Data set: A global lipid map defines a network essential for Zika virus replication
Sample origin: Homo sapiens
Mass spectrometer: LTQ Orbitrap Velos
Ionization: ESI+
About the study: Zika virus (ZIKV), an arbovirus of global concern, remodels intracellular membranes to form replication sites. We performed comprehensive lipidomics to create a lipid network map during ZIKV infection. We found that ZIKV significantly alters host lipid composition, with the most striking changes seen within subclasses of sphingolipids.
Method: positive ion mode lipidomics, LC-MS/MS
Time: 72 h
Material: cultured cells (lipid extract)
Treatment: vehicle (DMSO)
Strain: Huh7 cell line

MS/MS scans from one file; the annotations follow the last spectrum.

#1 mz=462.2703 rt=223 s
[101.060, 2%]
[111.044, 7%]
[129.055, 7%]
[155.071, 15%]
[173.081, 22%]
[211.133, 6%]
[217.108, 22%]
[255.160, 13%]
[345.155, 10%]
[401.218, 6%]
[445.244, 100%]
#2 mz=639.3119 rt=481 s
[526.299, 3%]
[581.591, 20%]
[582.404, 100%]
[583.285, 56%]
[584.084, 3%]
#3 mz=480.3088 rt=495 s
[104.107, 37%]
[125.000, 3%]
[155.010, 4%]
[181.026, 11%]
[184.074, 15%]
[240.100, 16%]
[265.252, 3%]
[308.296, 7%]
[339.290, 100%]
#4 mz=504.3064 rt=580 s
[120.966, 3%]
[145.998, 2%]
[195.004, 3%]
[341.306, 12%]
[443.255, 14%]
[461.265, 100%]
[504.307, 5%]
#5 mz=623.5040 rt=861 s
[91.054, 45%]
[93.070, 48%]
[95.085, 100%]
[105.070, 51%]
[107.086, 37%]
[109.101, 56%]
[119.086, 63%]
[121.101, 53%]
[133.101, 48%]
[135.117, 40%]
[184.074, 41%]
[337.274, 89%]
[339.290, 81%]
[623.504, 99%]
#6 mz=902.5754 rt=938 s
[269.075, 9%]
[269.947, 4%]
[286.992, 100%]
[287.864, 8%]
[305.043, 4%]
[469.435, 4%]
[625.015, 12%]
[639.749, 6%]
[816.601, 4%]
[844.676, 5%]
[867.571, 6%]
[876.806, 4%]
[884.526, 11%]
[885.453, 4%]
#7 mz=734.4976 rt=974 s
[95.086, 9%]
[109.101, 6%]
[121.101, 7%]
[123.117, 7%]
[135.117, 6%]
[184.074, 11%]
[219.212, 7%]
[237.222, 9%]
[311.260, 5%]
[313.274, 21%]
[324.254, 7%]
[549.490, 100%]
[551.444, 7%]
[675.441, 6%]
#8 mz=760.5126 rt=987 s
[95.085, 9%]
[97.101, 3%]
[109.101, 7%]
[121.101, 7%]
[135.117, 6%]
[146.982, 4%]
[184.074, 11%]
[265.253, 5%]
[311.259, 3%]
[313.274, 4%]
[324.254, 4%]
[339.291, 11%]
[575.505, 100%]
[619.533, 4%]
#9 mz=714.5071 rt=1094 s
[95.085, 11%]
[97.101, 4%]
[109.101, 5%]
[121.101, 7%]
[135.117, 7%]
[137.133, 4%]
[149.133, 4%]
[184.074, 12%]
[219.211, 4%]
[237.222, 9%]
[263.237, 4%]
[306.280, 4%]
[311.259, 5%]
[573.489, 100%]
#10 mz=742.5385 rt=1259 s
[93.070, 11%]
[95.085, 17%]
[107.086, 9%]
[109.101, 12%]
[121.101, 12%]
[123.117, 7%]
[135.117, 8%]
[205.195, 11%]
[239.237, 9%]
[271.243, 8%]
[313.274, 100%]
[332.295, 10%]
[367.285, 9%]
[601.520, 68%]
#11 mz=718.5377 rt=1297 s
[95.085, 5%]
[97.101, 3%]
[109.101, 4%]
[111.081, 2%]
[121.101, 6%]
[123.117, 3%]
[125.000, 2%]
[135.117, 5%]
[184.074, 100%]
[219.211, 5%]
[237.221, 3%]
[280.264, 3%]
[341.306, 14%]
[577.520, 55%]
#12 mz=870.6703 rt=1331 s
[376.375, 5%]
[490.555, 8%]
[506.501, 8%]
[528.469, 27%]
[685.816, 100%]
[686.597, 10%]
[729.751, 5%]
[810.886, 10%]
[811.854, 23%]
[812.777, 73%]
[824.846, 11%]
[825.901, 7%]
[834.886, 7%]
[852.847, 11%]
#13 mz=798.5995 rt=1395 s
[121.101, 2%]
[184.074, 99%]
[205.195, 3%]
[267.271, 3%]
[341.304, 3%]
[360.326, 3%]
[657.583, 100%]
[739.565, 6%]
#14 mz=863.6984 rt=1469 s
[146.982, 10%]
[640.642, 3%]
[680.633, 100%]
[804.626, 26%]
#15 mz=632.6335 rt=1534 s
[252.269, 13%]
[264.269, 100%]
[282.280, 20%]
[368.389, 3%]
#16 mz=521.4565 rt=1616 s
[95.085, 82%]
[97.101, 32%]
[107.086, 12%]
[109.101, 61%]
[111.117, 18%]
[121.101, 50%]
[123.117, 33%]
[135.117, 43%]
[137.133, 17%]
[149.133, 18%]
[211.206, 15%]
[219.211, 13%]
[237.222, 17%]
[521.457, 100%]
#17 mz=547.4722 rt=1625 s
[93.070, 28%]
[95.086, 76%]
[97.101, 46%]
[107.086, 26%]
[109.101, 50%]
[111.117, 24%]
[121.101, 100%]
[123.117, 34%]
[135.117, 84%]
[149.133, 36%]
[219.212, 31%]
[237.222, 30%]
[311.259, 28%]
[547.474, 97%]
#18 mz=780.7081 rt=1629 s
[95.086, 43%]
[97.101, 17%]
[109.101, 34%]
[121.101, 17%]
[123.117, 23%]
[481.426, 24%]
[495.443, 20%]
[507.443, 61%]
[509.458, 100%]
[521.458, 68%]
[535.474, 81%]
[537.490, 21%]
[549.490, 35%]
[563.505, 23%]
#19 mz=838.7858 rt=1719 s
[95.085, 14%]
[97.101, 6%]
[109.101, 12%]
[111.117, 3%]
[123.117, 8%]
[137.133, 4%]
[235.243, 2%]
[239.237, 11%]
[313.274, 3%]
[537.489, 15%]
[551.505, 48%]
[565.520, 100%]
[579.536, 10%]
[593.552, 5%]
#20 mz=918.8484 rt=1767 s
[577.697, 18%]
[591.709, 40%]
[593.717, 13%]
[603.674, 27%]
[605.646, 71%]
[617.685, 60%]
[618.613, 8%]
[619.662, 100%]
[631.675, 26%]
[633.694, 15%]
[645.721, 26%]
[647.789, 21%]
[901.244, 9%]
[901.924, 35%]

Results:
1 (462.2703): C22H40NO9+; most likely C22H36O9 as [M+NH4]+. No structure assigned.
Annotated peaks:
111.044 C6H7O2+
129.055 C6H9O3+
155.071 C8H11O3+
173.081 C8H13O4+
211.133 C12H19O3+
217.108 C10H17O5+
255.160 C14H23O4+
345.155 C16H25O8+
401.218 C20H33O8+
445.244 C22H37O9+
2 (639.3119): No confident match or formula.
3 (480.3088): Ion formula C23H47NO7P+; adduct and structure open. Class: Glycerophospholipids.
Annotated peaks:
104.107 C5H14NO+
155.010 C3H8O5P+
181.026 C5H10O5P+
184.074 C5H15NO4P+
240.100 C8H19NO5P+
308.296 C20H38NO+
339.290 C21H39O3+
4 (504.3064): C23H48NO7P, seen as [M+Na]+: LPE 18:0.
Annotated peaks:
145.998 C2H6NNaO3P+
195.004 C3H9NaO6P+
341.306 C21H41O3+
443.255 C21H41NaO6P+
461.265 C21H43NaO7P+
504.307 C23H48NNaO7P+ precursor
5 (623.5040): The ion is best explained as C41H67O4+.
Annotated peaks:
91.054 C7H7+
93.070 C7H9+
95.085 C7H11+
105.070 C8H9+
107.086 C8H11+
109.101 C8H13+
119.086 C9H11+
121.101 C9H13+
133.101 C10H13+
135.117 C10H15+
184.074 C9H12O4+•
337.274 C21H37O3+
339.290 C21H39O3+
623.504 C41H67O4+ precursor
6 (902.5754): Ion formula C47H85NO13P+; adduct and structure open. Another ion of the same compound would help confirm this.
Annotated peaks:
286.992 C9H5NO10+•
305.043 C11H14O8P+
7 (734.4976): C38H73NO10P+; most likely C38H72NO10P as [M+H]+. No structure assigned.
Annotated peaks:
95.086 C7H11+
109.101 C8H13+
121.101 C9H13+
123.117 C9H15+
135.117 C10H15+
184.074 C5H15NO4P+
219.212 C16H27+
237.222 C16H29O+
313.274 C19H37O3+
324.254 C19H34NO3+
549.490 C35H65O4+
551.444 C30H64O6P+
8 (760.5126): C40H75NO10P+; most likely C40H74NO10P as [M+H]+. No structure assigned. Class: Glycerophospholipids.
Annotated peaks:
95.085 C7H11+
109.101 C8H13+
121.101 C9H13+
135.117 C10H15+
184.074 C5H15NO4P+
265.253 C18H33O+
313.274 C19H37O3+
339.291 C21H39O3+
575.505 C37H67O4+
9 (714.5071): Ion formula C39H73NO8P+; adduct and structure open. Class: Glycerophospholipids.
Annotated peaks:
95.085 C7H11+
109.101 C8H13+
121.101 C9H13+
135.117 C10H15+
137.133 C10H17+
184.074 C5H15NO4P+
237.222 C16H29O+
311.259 C19H35O3+
573.489 C37H65O4+
10 (742.5385): phosphatidylethanolamine; PE 36:3; C41H76NO8P; [M+H]+.
Annotated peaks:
93.070 C7H9+
95.085 C7H11+
107.086 C8H11+
109.101 C8H13+
121.101 C9H13+
123.117 C9H15+
135.117 C10H15+
205.195 C15H25+
239.237 C16H31O+
271.243 C20H31+
313.274 C19H37O3+
332.295 C22H38NO+
367.285 C22H39O4+
601.520 C39H69O4+
11 (718.5377): Ion formula C39H77NO8P+; adduct and structure open. Class: Glycerophospholipids.
Annotated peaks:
95.085 C7H11+
121.101 C9H13+
135.117 C10H15+
184.074 C5H15NO4P+
219.211 C16H27+
341.306 C21H41O3+
577.520 C37H69O4+
12 (870.6703): Not annotated.
13 (798.5995): Ion formula C45H85NO8P+; adduct and structure open. Class: Glycerophospholipids.
Annotated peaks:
184.074 C5H15NO4P+
657.583 C43H77O4+
739.565 C43H80O7P+
14 (863.6984): C49H97N2NaO6P+; most likely C49H97N2O6P as [M+Na]+. No structure assigned. Class: Sphingolipids.
Annotated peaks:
146.982 C2H5NaO4P+
804.626 C46H88NNaO6P+
15 (632.6335): Ion formula C42H82NO2+; adduct and structure open.
Annotated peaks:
252.269 C17H34N+
264.269 C18H34N+
282.280 C18H36NO+
16 (521.4565): Ion formula C33H61O4+; adduct and structure open. Class: Glycerolipids.
Annotated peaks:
95.085 C7H11+
97.101 C7H13+
107.086 C8H11+
109.101 C8H13+
111.117 C8H15+
121.101 C9H13+
123.117 C9H15+
135.117 C10H15+
137.133 C10H17+
149.133 C11H17+
211.206 C14H27O+
219.211 C16H27+
237.222 C16H29O+
521.457 C33H61O4+ precursor
17 (547.4722): Ion formula C35H63O4+; adduct and structure open.
Annotated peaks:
93.070 C7H9+
95.086 C7H11+
97.101 C7H13+
107.086 C8H11+
109.101 C8H13+
111.117 C8H15+
121.101 C9H13+
123.117 C9H15+
135.117 C10H15+
149.133 C11H17+
219.212 C16H27+
237.222 C16H29O+
311.259 C19H35O3+
547.474 C35H63O4+ precursor
18 (780.7081): triacylglycerol; TG 45:1; C48H90O6; [M+NH4]+.
Annotated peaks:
95.086 C7H11+
97.101 C7H13+
109.101 C8H13+
121.101 C9H13+
123.117 C9H15+
481.426 C30H57O4+
495.443 C31H59O4+
507.443 C32H59O4+
509.458 C32H61O4+
521.458 C33H61O4+
535.474 C34H63O4+
537.490 C34H65O4+
549.490 C35H65O4+
563.505 C36H67O4+
19 (838.7858): Level 3: TG 49:0 | C52H100O6 | [M+NH4]+.
Annotated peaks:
95.085 C7H11+
97.101 C7H13+
109.101 C8H13+
123.117 C9H15+
137.133 C10H17+
239.237 C16H31O+
537.489 C34H65O4+
551.505 C35H67O4+
565.520 C36H69O4+
579.536 C37H71O4+
593.552 C38H73O4+
20 (918.8484): Ion formula C58H112NO6+; adduct and structure open.
Annotated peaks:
631.675 C44H87O+
633.694 C44H89O+
